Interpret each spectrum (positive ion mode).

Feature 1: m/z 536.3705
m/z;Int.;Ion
96.091;105;
111.080;228;C7H11O+
111.117;136;C8H15+
122.102;111;
123.122;159;
141.127;107;C9H17O+
151.115;121;
151.144;111;
152.153;111;
153.002;98;
161.133;109;
184.070;191;
195.004;100;C5H8O6P+
198.048;121;
216.061;155;C5H15NO6P+
218.065;117;
228.109;136;
228.139;113;C15H18NO+
245.201;105;
262.180;153;C16H24NO2+
263.127;107;C15H19O4+
264.185;98;
273.021;103;
285.174;222;
303.180;308;
307.261;138;C20H35O2+
308.265;98;
309.103;101;
325.163;117;
331.184;103;C13H32O7P+
335.165;182;
364.359;218;
378.340;113;
395.351;999;C25H47O3+
396.352;306;
438.256;134;
Result: Formula only (level 4): ion C27H55NO7P+; adduct uncertain. tR 7.8 min.

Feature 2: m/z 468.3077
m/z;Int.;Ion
95.088;131;
112.120;107;
133.097;129;
148.114;115;
155.012;201;
156.104;127;
173.017;110;
174.052;107;C3H13NO5P+
177.095;117;
180.094;121;
184.067;111;
196.096;127;C10H14NO3+
198.055;246;
216.857;107;
226.256;106;
235.234;111;
239.073;135;
244.871;111;
269.201;123;
284.072;111;
290.294;139;
292.313;141;
296.291;227;
297.299;106;
299.198;110;C13H32O5P+
322.300;104;
325.995;111;
327.288;999;C20H39O3+
328.291;412;
346.216;135;
355.208;107;
366.224;158;
384.182;119;
408.255;123;
423.181;129;
433.379;117;
Result: [M+H]+ of LPE 17:0, C22H46NO7P (rule-based lipid annotation). tR 6.8 min.

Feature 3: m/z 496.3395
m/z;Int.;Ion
130.103;82;
140.066;97;
142.024;118;
155.010;97;C3H8O5P+
192.881;92;
198.054;120;
198.865;108;
207.052;94;
216.061;96;
226.257;97;
232.132;87;C14H18NO2+
255.206;101;
263.098;87;
271.113;94;
282.282;96;
290.071;115;
311.203;116;
320.299;90;
322.230;90;
322.987;85;
324.064;97;
324.322;118;
337.195;92;
337.272;87;C21H37O3+
339.190;85;C15H32O6P+
355.318;999;C22H43O3+
356.320;528;
364.159;96;
367.804;87;
370.975;101;
390.281;101;
409.319;87;
434.237;111;
441.788;92;
459.196;109;
494.500;104;
Result: Lipid: LPE 19:0 (C24H50NO7P, [M+H]+). tR 7.4 min.

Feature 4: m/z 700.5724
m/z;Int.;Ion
124.086;31;
145.048;40;
151.147;22;
193.085;22;
247.237;24;
250.924;21;
252.270;68;
253.274;31;
256.258;23;
257.222;60;
257.272;21;
264.268;999;C18H34N+
264.313;38;
265.271;176;
282.279;101;C18H36NO+
283.279;35;
421.388;25;
444.334;46;
466.541;23;
490.498;50;
502.498;106;C34H64NO+
503.500;58;
504.508;45;
520.509;254;C34H66NO2+
521.513;114;
522.513;24;
562.461;24;
589.387;24;
682.562;85;C40H76NO7+ loss of H2O
683.562;69;
684.571;40;
698.496;20;
Result: C40H77NO8, [M+H]+: HexCer 18:1;O2/16:0 or an isomer (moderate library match). Compound class: hexosylceramide. tR 10.1 min.

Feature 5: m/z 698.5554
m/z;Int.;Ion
104.108;235;
110.071;271;
124.091;235;
165.117;249;
166.091;271;
166.166;226;
173.137;353;
211.241;271;C15H31+
216.924;226;
226.993;244;
227.023;289;
232.113;244;
241.088;235;
255.247;240;
261.120;221;
264.268;999;C18H34N+
265.275;258;
274.149;244;
293.279;235;
299.067;280;
302.138;230;C17H20NO4+
303.280;253;
311.273;276;C23H35+
318.988;271;
320.147;768;C17H22NO5+
352.369;230;
353.123;249;
376.207;271;
410.325;262;C24H44NO4+
415.341;240;C24H47O5+
506.516;262;
537.516;276;
589.399;249;
640.452;240;
641.456;258;
695.527;280;
Result: Lipid: HexCer 18:1;O2/16:1 (C40H75NO8, [M+H]+). Double-bond positions are not determined. tR 9.9 min.

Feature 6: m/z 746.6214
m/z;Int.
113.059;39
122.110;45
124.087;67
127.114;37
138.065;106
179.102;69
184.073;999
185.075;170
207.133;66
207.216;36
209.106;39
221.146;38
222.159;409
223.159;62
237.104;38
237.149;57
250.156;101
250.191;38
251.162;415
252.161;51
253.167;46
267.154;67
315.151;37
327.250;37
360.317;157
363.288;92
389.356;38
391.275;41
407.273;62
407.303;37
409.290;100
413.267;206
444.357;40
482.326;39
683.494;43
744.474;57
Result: Not annotated. tR 9.5 min.

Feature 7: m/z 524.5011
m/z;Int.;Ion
104.970;56;
109.105;62;
123.116;53;C9H15+
127.146;48;
135.010;52;
135.121;105;
161.055;59;
189.128;53;
233.226;53;C17H29+
238.252;224;C16H32N+
239.262;57;
240.229;48;
245.117;46;
250.252;999;C17H32N+
250.298;53;
251.256;94;
264.266;238;C18H34N+
265.262;87;
268.227;65;C16H30NO2+
268.264;82;C17H34NO+
269.263;60;
283.292;66;
305.175;48;
322.349;69;
323.348;113;
336.357;56;
382.357;61;
384.373;53;
405.099;54;
419.171;52;
424.416;48;C27H54NO2+
429.432;59;
461.448;54;
479.414;124;
480.430;71;
521.388;48;
Result: Composition C33H66NO3+; not identified further. tR 10.9 min.

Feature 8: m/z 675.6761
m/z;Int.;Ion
97.103;22;
109.102;49;
111.118;49;
114.092;45;C6H12NO+
123.116;36;
125.134;32;
128.107;35;
135.117;71;C10H15+
139.147;22;
142.124;32;
149.134;34;
153.132;31;
156.138;40;
171.177;27;
177.165;23;
181.157;32;
184.167;23;
191.177;21;
198.186;41;
207.204;25;
212.198;48;
236.235;23;
240.232;44;C15H30NO+
254.247;38;
296.289;22;
303.304;81;C22H39+
304.308;48;
321.315;368;C22H41O+
322.315;66;
335.222;22;
338.340;999;C22H44NO+
339.343;252;
340.346;35;
536.500;121;
537.502;30;
538.525;51;
Result: Composition C44H87N2O2+; not identified further. tR 9.4 min.

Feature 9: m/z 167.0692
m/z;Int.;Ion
53.003;45;C3HO+
102.048;50;
103.054;147;C8H7+ loss of CH2O2 + H2O
104.055;57;
105.060;54;
107.049;999;C7H7O+ loss of C2H4O2
108.052;168;
112.976;44;
124.080;65;
125.076;51;
131.049;56;C9H7O+ loss of 2 H2O
135.098;42;
140.950;65;
148.180;46;
151.027;52;
Result: Ion C9H11O3+, likely [M+H]+ of C9H10O3; structure open. tR 3.4 min.
Ranked candidates for C9H10O3 [M+H]+: 3-(4-hydroxyphenyl)propionic acid, O=C(O)CCc1ccc(O)cc1: 0.39 | other: 0.61

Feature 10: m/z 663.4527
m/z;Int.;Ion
130.096;39;
133.084;51;
177.108;34;
272.197;34;
283.315;34;
300.289;34;
383.135;68;
432.436;40;
439.198;66;
440.208;56;
464.438;34;
471.309;39;
478.983;39;
494.952;42;
494.999;37;
495.265;448;C30H40O4P+
496.270;196;
497.268;45;
510.563;42;
519.964;34;
550.578;53;
551.328;999;C34H48O4P+
551.432;34;
552.330;280;
552.468;34;
553.336;46;
554.330;58;
607.391;338;C38H56O4P+ loss of C4H8
607.478;42;
608.392;219;C38H57O4P+•
608.838;36;
609.391;110;
611.779;39;
615.123;36;
661.542;42;
663.455;135;precursor
Result: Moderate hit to Tris(2,4-di-tert-butylphenyl)phosphate, CC(C)(C)c1ccc(OP(=O)(Oc2ccc(C(C)(C)C)cc2C(C)(C)C)Oc2ccc(C(C)(C)C)cc2C(C)(C)C)c(C(C)(C)C)c1; C42H63O4P as [M+H]+. The formula is firmer than the structure. tR 11.4 min.

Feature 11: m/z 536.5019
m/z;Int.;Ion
120.990;98;
121.104;98;
130.155;119;
137.132;150;C10H17+
141.120;124;
141.172;120;
149.042;95;
174.995;95;
199.118;113;
200.861;106;
209.103;109;
245.076;96;
248.242;102;
252.268;328;C17H34N+
254.280;139;
256.255;119;
258.283;93;
261.128;124;
264.265;999;
265.269;196;
270.321;98;
271.319;117;
281.044;91;
282.279;558;C18H36NO+
282.316;104;C19H40N+
305.270;115;C20H35NO+•
425.408;104;
469.360;95;
474.135;91;
475.417;98;
488.484;96;C33H62NO+ loss of CH4O2
497.257;96;
500.370;93;
520.548;102;
533.857;109;
534.463;106;
Result: Cer 18:1;O2/16:1, C34H65NO3, [M+H]+; ceramide by its class-specific fragments. tR 10.8 min.

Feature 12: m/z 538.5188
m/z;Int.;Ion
50.971;59;
114.888;54;
119.089;58;
133.086;68;
136.116;61;
137.134;63;
139.146;70;
158.972;79;
167.033;65;
195.135;54;
203.064;57;
203.175;80;
206.895;64;
216.922;55;
217.927;53;
223.099;58;
250.254;57;
252.265;92;
253.263;66;
254.276;56;
257.237;53;
264.267;999;C18H34N+
265.270;307;
266.291;60;
269.136;54;
275.151;57;
282.279;400;C18H36NO+
283.281;206;
319.055;60;
369.346;111;
382.372;68;
389.249;67;
471.335;64;
499.348;54;
520.569;73;
536.576;97;
Result: ceramide; Cer 18:1;O2/16:0; C34H67NO3; [M+H]+. tR 10.5 min.

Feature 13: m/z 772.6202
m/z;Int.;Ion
127.056;67;
139.143;73;
145.106;91;
184.072;999;C5H15NO4P+
185.075;69;
186.077;92;
198.992;65;
204.085;132;
205.086;110;C12H13O3+
217.097;66;C10H18O3P+
251.123;83;
254.816;64;
258.811;75;
264.267;69;C18H34N+
265.162;77;
265.272;99;
273.107;80;
293.211;74;C18H29O3+
341.177;71;
350.141;65;
366.144;79;
367.131;65;
367.206;80;
406.260;65;
425.733;71;
443.264;64;
484.656;64;
502.498;69;C34H64NO+
503.510;64;
508.841;64;
520.512;113;
521.521;191;
572.211;77;
592.430;70;C31H63NO7P+
617.531;70;
772.613;249;precursor
Result: Level 3: PC O-36:2 | C44H86NO7P | [M+H]+. tR 8.4 min.

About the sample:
Source: Homo sapiens
Acquired on: maXis
Material: cystic fibrosis sputum
Dose: pH 5
Clinical group: cystic fibrosis
Treatment: culture in medium at set pH
Study: WinCF pH Experiment Dec 2015
Accession: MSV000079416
